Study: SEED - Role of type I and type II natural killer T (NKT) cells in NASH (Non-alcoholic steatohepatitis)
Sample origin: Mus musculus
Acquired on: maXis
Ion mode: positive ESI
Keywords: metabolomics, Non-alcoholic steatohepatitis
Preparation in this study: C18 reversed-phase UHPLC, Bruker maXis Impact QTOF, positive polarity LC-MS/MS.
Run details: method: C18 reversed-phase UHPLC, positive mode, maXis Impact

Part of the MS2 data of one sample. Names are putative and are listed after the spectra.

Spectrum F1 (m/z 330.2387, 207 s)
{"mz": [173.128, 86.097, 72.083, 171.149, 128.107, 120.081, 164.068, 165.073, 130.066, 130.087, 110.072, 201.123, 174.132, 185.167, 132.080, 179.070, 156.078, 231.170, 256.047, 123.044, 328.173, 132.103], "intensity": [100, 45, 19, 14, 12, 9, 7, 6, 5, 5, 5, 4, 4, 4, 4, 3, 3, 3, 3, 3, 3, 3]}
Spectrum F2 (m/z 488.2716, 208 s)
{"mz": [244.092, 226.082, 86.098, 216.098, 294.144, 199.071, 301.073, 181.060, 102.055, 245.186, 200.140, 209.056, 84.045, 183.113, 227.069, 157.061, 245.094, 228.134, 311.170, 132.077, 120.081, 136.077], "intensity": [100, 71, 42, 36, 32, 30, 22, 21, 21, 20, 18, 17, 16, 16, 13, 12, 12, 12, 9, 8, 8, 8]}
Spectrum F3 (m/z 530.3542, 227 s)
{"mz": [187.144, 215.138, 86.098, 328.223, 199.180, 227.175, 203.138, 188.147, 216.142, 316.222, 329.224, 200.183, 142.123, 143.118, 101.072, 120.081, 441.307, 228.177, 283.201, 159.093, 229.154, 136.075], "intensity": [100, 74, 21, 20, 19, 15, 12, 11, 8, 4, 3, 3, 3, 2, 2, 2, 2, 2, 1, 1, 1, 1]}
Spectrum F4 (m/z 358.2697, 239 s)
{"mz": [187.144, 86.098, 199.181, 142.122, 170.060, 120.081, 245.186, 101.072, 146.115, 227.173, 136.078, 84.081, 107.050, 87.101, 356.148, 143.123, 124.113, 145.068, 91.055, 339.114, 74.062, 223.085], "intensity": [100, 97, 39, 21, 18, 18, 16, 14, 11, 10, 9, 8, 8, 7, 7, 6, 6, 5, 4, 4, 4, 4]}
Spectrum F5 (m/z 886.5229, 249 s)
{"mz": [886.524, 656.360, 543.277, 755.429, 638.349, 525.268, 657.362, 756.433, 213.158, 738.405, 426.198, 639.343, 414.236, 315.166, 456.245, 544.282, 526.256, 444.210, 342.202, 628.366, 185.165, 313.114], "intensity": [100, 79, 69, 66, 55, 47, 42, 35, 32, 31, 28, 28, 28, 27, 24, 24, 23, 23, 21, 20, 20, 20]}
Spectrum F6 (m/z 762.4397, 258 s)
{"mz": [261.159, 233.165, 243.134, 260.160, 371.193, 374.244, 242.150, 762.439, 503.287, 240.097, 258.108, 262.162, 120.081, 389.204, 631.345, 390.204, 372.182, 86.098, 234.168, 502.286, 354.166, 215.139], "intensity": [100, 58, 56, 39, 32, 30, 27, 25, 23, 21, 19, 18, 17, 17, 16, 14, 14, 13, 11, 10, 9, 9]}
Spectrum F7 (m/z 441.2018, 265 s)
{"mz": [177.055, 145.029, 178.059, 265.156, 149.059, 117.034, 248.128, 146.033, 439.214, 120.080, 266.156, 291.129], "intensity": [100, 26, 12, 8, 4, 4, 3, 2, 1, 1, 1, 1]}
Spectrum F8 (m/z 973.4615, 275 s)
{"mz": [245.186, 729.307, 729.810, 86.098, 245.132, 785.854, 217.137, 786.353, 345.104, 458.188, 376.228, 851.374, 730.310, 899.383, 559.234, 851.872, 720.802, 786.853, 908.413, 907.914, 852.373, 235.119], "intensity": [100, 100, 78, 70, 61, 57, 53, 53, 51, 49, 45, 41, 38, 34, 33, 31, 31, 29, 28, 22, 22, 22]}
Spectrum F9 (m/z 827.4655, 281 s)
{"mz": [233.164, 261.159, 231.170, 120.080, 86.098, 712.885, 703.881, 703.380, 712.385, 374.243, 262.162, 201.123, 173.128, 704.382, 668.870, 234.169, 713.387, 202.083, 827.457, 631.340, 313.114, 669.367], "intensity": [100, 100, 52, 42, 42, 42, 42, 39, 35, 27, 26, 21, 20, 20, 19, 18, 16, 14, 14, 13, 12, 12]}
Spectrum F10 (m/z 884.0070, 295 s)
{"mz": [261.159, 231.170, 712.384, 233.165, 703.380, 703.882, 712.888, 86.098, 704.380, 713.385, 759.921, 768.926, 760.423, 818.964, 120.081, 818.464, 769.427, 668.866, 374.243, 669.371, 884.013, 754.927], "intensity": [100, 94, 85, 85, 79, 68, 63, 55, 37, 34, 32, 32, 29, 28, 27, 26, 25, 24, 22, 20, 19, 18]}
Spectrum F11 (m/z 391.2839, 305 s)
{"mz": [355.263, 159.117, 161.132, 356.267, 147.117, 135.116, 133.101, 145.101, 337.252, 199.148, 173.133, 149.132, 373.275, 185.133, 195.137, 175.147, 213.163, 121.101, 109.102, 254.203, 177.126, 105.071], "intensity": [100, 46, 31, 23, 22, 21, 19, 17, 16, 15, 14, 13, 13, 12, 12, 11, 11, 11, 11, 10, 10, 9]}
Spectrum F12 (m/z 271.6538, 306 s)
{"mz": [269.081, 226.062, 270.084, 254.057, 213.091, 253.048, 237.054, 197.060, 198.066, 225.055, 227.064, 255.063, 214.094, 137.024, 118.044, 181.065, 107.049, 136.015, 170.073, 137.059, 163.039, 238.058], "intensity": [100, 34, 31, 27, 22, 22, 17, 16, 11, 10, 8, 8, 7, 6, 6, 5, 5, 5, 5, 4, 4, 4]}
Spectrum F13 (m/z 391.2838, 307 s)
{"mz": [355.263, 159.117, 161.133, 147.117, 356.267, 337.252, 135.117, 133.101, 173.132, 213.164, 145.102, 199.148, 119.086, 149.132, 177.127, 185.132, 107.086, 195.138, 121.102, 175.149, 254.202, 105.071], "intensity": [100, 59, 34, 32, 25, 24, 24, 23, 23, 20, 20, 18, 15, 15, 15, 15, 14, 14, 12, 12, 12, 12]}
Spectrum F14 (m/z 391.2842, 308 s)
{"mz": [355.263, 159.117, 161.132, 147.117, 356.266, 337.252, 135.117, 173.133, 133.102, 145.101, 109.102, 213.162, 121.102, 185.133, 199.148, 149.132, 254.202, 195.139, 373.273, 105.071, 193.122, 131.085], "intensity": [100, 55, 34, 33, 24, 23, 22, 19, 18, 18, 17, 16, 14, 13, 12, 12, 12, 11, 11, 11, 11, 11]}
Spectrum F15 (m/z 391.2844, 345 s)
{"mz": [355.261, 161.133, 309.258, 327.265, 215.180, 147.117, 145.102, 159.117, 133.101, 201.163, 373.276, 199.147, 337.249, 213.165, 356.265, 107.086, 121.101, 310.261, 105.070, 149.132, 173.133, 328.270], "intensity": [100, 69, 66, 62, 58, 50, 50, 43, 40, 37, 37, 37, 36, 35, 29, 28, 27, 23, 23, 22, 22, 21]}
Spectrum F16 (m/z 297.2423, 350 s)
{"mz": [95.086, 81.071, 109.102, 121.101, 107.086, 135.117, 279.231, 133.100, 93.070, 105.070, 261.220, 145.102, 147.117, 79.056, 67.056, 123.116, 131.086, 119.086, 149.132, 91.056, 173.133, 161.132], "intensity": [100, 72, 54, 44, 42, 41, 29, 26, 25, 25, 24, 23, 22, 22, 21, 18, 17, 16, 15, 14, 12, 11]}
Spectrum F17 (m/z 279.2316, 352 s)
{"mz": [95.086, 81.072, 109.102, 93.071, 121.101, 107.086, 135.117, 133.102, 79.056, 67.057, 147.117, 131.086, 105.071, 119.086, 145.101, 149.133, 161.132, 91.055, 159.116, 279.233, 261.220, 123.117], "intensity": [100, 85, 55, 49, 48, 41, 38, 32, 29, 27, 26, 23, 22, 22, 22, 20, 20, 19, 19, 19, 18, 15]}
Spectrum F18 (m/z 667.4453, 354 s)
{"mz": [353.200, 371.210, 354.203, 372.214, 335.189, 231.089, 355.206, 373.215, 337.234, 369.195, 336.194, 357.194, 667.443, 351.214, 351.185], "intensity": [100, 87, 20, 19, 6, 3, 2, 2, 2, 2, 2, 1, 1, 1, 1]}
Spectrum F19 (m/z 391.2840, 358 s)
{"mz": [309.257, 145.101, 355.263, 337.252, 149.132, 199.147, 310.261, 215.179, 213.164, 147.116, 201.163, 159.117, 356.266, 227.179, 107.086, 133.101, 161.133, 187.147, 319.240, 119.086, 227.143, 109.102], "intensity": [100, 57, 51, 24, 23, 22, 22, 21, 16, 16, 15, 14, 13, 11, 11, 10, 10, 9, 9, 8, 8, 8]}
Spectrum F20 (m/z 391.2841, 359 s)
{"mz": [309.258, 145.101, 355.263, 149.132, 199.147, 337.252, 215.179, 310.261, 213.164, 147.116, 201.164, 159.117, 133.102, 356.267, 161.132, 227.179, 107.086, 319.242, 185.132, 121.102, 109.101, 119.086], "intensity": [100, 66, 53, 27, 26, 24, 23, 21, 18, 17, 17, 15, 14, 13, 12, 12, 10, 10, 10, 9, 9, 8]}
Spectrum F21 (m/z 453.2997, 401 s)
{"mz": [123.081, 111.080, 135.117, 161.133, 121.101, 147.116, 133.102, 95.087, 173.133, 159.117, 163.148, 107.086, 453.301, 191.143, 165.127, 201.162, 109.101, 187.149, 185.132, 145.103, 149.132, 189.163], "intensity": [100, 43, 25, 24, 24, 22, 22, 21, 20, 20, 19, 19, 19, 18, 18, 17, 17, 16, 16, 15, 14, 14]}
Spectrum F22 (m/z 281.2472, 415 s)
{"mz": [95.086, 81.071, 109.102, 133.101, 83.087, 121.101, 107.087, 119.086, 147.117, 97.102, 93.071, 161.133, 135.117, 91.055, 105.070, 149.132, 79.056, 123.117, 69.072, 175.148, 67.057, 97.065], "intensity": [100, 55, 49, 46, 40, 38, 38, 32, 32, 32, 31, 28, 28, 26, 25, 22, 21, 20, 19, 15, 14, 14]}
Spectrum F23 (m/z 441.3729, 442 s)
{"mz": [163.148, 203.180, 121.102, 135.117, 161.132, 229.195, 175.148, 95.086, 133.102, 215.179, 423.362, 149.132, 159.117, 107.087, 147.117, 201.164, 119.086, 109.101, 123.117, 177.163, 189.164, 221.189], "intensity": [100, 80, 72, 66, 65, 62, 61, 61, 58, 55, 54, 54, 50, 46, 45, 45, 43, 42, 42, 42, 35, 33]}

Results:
F1 (330.2387): Ion C16H32N3O4+, likely [M+H]+ of C16H31N3O4; structure open.
Peaks: 86.097 = C5H12N+; 110.072 = C5H8N3+; 120.081 = C8H10N+; 128.107 = C7H14NO+; 130.066 = C9H8N+; 171.149 = C9H19N2O+; 173.128 = C8H17N2O2+; 201.123 = C9H17N2O3+
F2 (488.2716): Ion C21H38N5O8+, likely [M+H]+ of C21H37N5O8; structure open. Class: Polypeptides. Estimated probability 0.98.
Peaks: 84.045 = C4H6NO+; 102.055 = C4H8NO2+; 120.081 = C8H10N+; 132.077 = C4H10N3O2+; 136.077 = C8H10NO+; 157.061 = C6H9N2O3+; 181.060 = C8H9N2O3+; 183.113 = C9H15N2O2+; 199.071 = C6H9N5O3+•; 200.140 = C9H18N3O2+; 209.056 = C9H9N2O4+; 216.098 = C8H14N3O4+; 226.082 = C9H12N3O4+; 227.069 = C12H9N3O2+•; 228.134 = C10H18N3O3+; 244.092 = C9H14N3O5+; 245.186 = C12H25N2O3+; 311.170 = C13H27O8+
Possible structures for C21H37N5O8 [M+H]+ (probability): CC(C)CC(NC(=O)C(CC(C)C)NC(=O)C(CC(N)=O)NC(=O)C(N)CCC(=O)O)C(=O)O (in silico) (6%); CCC(C)C(NC(=O)C(CC(N)=O)NC(=O)C(N)CCC(=O)O)C(=O)NC(CC(C)C)C(=O)O (in silico) (5%); CCC(C)C(NC(=O)C(CC(C)C)NC(=O)C(CC(N)=O)NC(=O)C(N)CCC(=O)O)C(=O)O (in silico) (3%); none of these (86%)
F3 (530.3542): Ion C25H48N5O7+, likely [M+H]+ of C25H47N5O7; structure open. Class: Carboxylic acids and derivatives. Estimated probability 0.99.
Peaks: 86.098 = C5H12N+; 187.144 = C9H19N2O2+; 199.180 = C11H23N2O+; 227.175 = C12H23N2O2+; 328.223 = C16H30N3O4+
F4 (358.2697): Ion C18H36N3O4+, likely [M+H]+ of C18H35N3O4; structure open. Estimated probability 0.91.
Peaks: 84.081 = C5H10N+; 91.055 = C7H7+; 101.072 = C4H9N2O+; 107.050 = C7H7O+; 120.081 = C8H10N+; 124.113 = C8H14N+; 142.122 = C8H16NO+; 170.060 = C11H8NO+; 187.144 = C9H19N2O2+; 199.181 = C11H23N2O+; 245.186 = C12H25N2O3+
Possible structures for C18H35N3O4 [M+H]+ (probability): Leu-leu-leu, CC(C)CC(N)C(=O)NC(CC(C)C)C(=O)NC(CC(C)C)C(=O)O (8%); Ile-Ile-Ile, CCC(C)C(N)C(=O)NC(C(=O)NC(C(=O)O)C(C)CC)C(C)CC (3%); none of these (89%)
F5 (886.5229): No confident match or formula.
F6 (762.4397): Ion C37H60N7O10+, likely [M+H]+ of C37H59N7O10; structure open.
Peaks: 120.081 = C8H10N+; 215.139 = C10H19N2O3+; 233.165 = C14H21N2O+; 240.097 = C8H12N6O3+•; 242.150 = C11H20N3O3+; 243.134 = C11H19N2O4+; 258.108 = C10H16N3O5+; 260.160 = C11H22N3O4+; 261.159 = C15H21N2O2+; 354.166 = C16H24N3O6+; 374.244 = C21H32N3O3+; 389.204 = C16H29N4O7+; 502.286 = C22H40N5O8+; 631.345 = C31H47N6O8+; 762.439 = C37H60N7O10+ (precursor)
F7 (441.2018): [M+H]+, C24H28N2O6, C(=CC(=O)NCCCCNC(=O)C=Cc1ccc(O)c(OC)c1)c1ccc(O)c(OC)c1, Diferuloyl putrescine [level 2]. Belongs to Benzenoids > Phenols.
Peaks: 117.034 = C8H5O+; 145.029 = C9H5O2+; 149.059 = C9H9O2+ (*C=Cc1ccc(O)c(OC)c1); 177.055 = C10H9O3+ feruloyl acylium; 248.128 = C14H18NO3+ (*CCCCNC(=O)C=Cc1ccc(O)c(OC)c1); 265.156 = C14H21N2O3+ (*NCCCCNC(=O)C=Cc1ccc(O)c(OC)c1)
F8 (973.4615): No confident match or formula.
F9 (827.4655): No confident match or formula.
F10 (884.0070): No confident match or formula.
F11 (391.2839): [M+H-H2O]+ of C24H40O5: cholic acid, CC(CCC(=O)O)C1CCC2C3C(O)CC4CC(O)CCC4(C)C3CC(O)C12C, or an isomer much like it. Class: Steroids and steroid derivatives.
Peaks: 105.071 = C8H9+; 109.102 = C8H13+; 121.101 = C9H13+; 133.101 = C10H13+; 135.116 = C10H15+; 145.101 = C11H13+; 147.117 = C11H15+; 149.132 = C11H17+; 159.117 = C12H15+; 161.132 = C12H17+; 173.133 = C13H17+; 185.133 = C14H17+; 199.148 = C15H19+; 355.263 = C24H35O2+ (2 H2O lost); 373.275 = C24H37O3+ (H2O lost)
Possible structures (probability): 3alpha,12alpha-Dihydroxy-5beta-chol-8-en-24-oic Acid, CC(CCC(=O)O)C1CCC2C3=C(CC(O)C21C)C1(C)CCC(O)CC1CC3 as [M+H]+ (16%); cholic acid, CC(CCC(=O)O)C1CCC2C3C(O)CC4CC(O)CCC4(C)C3CC(O)C12C as [M+H-H2O]+ (10%); avicholic acid, CC(CCC(=O)O)C1C(O)CC2C3C(O)CC4CC(O)CCC4(C)C3CCC21C as [M+H-H2O]+ (3%); none of these (71%)
F12 (271.6538): Unknown.
F13 (391.2838): Ion C24H39O4+, likely [M+H]+ of C24H38O4; structure open. Class: Steroids and steroid derivatives.
Peaks: 105.071 = C8H9+; 107.086 = C8H11+; 119.086 = C9H11+; 121.102 = C9H13+; 133.101 = C10H13+; 135.117 = C10H15+; 145.102 = C11H13+; 147.117 = C11H15+; 149.132 = C11H17+; 159.117 = C12H15+; 161.133 = C12H17+; 173.132 = C13H17+; 175.149 = C13H19+; 177.127 = C12H17O+; 185.132 = C14H17+; 195.138 = C12H19O2+; 199.148 = C15H19+; 213.164 = C16H21+; 254.202 = C19H26+•; 337.252 = C24H33O+ (3 H2O lost); 355.263 = C24H35O2+ (2 H2O lost)
Possible structures (probability): CC(CCC(=O)O)C1CCC2C3CC(=O)C4CC(O)CCC4(C)C3CCC12C as [M+H]+ (16%); 3beta,7beta-Dihydroxychol-5-en-24-oic Acid, CC(CCC(=O)O)C1CCC2C3C(O)C=C4CC(O)CCC4(C)C3CCC12C as [M+H]+ (6%); Muricholic acid, CC(CCC(=O)O)C1CCC2C3C(O)C(O)C4CC(O)CCC4(C)C3CCC12C as [M+H-H2O]+ (4%); 12alpha-hydroxy-3-oxo-5beta-cholan-24-oate, CC(CCC(=O)O)C1CCC2C3CCC4CC(=O)CCC4(C)C3CC(O)C12C as [M+H]+ (4%); none of these (70%)
F14 (391.2842): Ion C24H39O4+, likely [M+H]+ of C24H38O4; structure open. Class: Steroids and steroid derivatives. Estimated probability 0.81.
Peaks: 109.102 = C8H13+; 121.102 = C9H13+; 131.085 = C10H11+; 133.102 = C10H13+; 135.117 = C10H15+; 145.101 = C11H13+; 147.117 = C11H15+; 149.132 = C11H17+; 159.117 = C12H15+; 161.132 = C12H17+; 173.133 = C13H17+; 185.133 = C14H17+; 193.122 = C12H17O2+; 195.139 = C12H19O2+; 199.148 = C15H19+; 355.263 = C24H35O2+ (2 H2O lost); 373.273 = C24H37O3+ (H2O lost)
Possible structures (probability): CC(CCC(=O)O)C1CCC2C3CC(=O)C4CC(O)CCC4(C)C3CCC12C as [M+H]+ (16%); 3beta,7beta-Dihydroxychol-5-en-24-oic Acid, CC(CCC(=O)O)C1CCC2C3C(O)C=C4CC(O)CCC4(C)C3CCC12C as [M+H]+ (6%); Muricholic acid, CC(CCC(=O)O)C1CCC2C3C(O)C(O)C4CC(O)CCC4(C)C3CCC12C as [M+H-H2O]+ (4%); 12alpha-hydroxy-3-oxo-5beta-cholan-24-oate, CC(CCC(=O)O)C1CCC2C3CCC4CC(=O)CCC4(C)C3CC(O)C12C as [M+H]+ (4%); none of these (70%)
F15 (391.2844): Neutral formula C24H38O4 ([M+H]+); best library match 12-Ketolithocholic acid, SMILES CC(CCC(=O)O)C1CCC2C3CCC4CC(O)CCC4(C)C3CC(=O)C12C. (Lipids and lipid-like molecules / Steroids and steroid derivatives).
Peaks: 105.070 = C8H9+; 107.086 = C8H11+; 121.101 = C9H13+; 133.101 = C10H13+; 145.102 = C11H13+; 147.117 = C11H15+; 149.132 = C11H17+; 159.117 = C12H15+; 161.133 = C12H17+; 173.133 = C13H17+; 201.163 = C15H21+; 213.165 = C16H21+; 215.180 = C16H23+; 309.258 = C23H33+ (CH6O4 lost)
F16 (297.2423): Composition C18H33O3+; not identified further. Estimated probability 1.00.
Peaks: 93.070 = C7H9+; 95.086 = C7H11+; 105.070 = C8H9+; 107.086 = C8H11+; 109.102 = C8H13+; 119.086 = C9H11+; 121.101 = C9H13+; 123.116 = C9H15+; 131.086 = C10H11+; 135.117 = C10H15+; 145.102 = C11H13+; 147.117 = C11H15+; 149.132 = C11H17+; 161.132 = C12H17+
F17 (279.2316): Composition C18H31O2+; not identified further. Class: Fatty Acyls. Estimated probability 1.00.
Peaks: 91.055 = C7H7+; 93.071 = C7H9+; 95.086 = C7H11+; 105.071 = C8H9+; 107.086 = C8H11+; 109.102 = C8H13+; 119.086 = C9H11+; 121.101 = C9H13+; 123.117 = C9H15+; 131.086 = C10H11+; 133.102 = C10H13+; 135.117 = C10H15+; 145.101 = C11H13+; 147.117 = C11H15+; 149.133 = C11H17+; 279.233 = C18H31O2+ (precursor)
F18 (667.4453): Unknown.
F19 (391.2840): C24H38O4, seen as [M+H]+. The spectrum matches 12-Ketolithocholic acid, CC(CCC(=O)O)C1CCC2C3CCC4CC(O)CCC4(C)C3CC(=O)C12C (MSI level 2). Class: Steroids and steroid derivatives.
Peaks: 107.086 = C8H11+; 109.102 = C8H13+; 119.086 = C9H11+; 133.101 = C10H13+; 145.101 = C11H13+; 147.116 = C11H15+; 149.132 = C11H17+; 159.117 = C12H15+; 161.133 = C12H17+; 213.164 = C16H21+; 215.179 = C16H23+; 227.179 = C17H23+; 309.257 = C23H33+ (CH6O4 lost); 337.252 = C24H33O+ (3 H2O lost); 355.263 = C24H35O2+ (2 H2O lost)
F20 (391.2841): [M+H]+, C24H38O4, C12(C)C(=O)CC3C(CCC4CC(O)CCC43C)C1CCC2C(C)CCC(=O)O, 12-Ketolithocholic acid [level 2]. Compound class: Steroids and steroid derivatives.
Peaks: 107.086 = C8H11+; 109.101 = C8H13+; 119.086 = C9H11+; 121.102 = C9H13+; 133.102 = C10H13+; 145.101 = C11H13+; 147.116 = C11H15+; 149.132 = C11H17+; 159.117 = C12H15+; 161.132 = C12H17+; 185.132 = C14H17+; 199.147 = C15H19+; 201.164 = C15H21+; 213.164 = C16H21+; 215.179 = C16H23+; 227.179 = C17H23+; 309.258 = C23H33+ (CH6O4 lost); 319.242 = C24H31+ (H8O4 lost); 355.263 = C24H35O2+ (2 H2O lost)
F21 (453.2997): Composition C29H41O4+; not identified further. Estimated probability 0.97.
Peaks: 107.086 = C8H11+; 109.101 = C8H13+; 111.080 = C7H11O+; 121.101 = C9H13+; 123.081 = C8H11O+; 133.102 = C10H13+; 135.117 = C10H15+; 147.116 = C11H15+; 149.132 = C11H17+; 159.117 = C12H15+; 161.133 = C12H17+; 163.148 = C12H19+; 165.127 = C11H17O+; 173.133 = C13H17+; 185.132 = C14H17+; 187.149 = C14H19+; 189.163 = C14H21+; 191.143 = C13H19O+; 453.301 = C29H41O4+ (precursor)
F22 (281.2472): Composition C18H33O2+; not identified further. Class: Fatty Acyls.
Peaks: 93.071 = C7H9+; 95.086 = C7H11+; 97.065 = C6H9O+; 97.102 = C7H13+; 105.070 = C8H9+; 107.087 = C8H11+; 109.102 = C8H13+; 119.086 = C9H11+; 121.101 = C9H13+; 123.117 = C9H15+; 133.101 = C10H13+; 135.117 = C10H15+; 147.117 = C11H15+; 149.132 = C11H17+
F23 (441.3729): Composition C30H49O2+; not identified further. Class: Prenol lipids. Estimated probability 1.00.
Peaks: 95.086 = C7H11+; 107.087 = C8H11+; 109.101 = C8H13+; 119.086 = C9H11+; 121.102 = C9H13+; 123.117 = C9H15+; 133.102 = C10H13+; 135.117 = C10H15+; 147.117 = C11H15+; 149.132 = C11H17+; 159.117 = C12H15+; 161.132 = C12H17+; 163.148 = C12H19+; 175.148 = C13H19+; 177.163 = C13H21+; 189.164 = C14H21+; 201.164 = C15H21+; 203.180 = C15H23+; 215.179 = C16H23+; 229.195 = C17H25+; 423.362 = C30H47O+ (H2O lost)
